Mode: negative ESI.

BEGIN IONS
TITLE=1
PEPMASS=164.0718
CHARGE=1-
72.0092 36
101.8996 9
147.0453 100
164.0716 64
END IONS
C9H10NO2-; most likely C9H11NO2 as [M-H]-. No structure assigned. Estimated probability 0.93. Retention time: 415 s. Energy setting: 57.
Chance of each structure for C9H11NO2 [M-H]-: Phenylalanine, NC(Cc1ccccc1)C(=O)O 0.16 | not listed 0.84
Peak assignments: m/z 164.0716 C9H10NO2- precursor | m/z 147.0453 C9H7O2- loss of NH3 | m/z 72.0092 C2H2NO2- loss of C7H8

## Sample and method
Study organism: Eggerthella lenta
Acquired on: Thermo Q Exactive HF hybrid Orbitrap
Sample: time: 44; sample: HR_2243_TP3i_1; arg group: HR
Study: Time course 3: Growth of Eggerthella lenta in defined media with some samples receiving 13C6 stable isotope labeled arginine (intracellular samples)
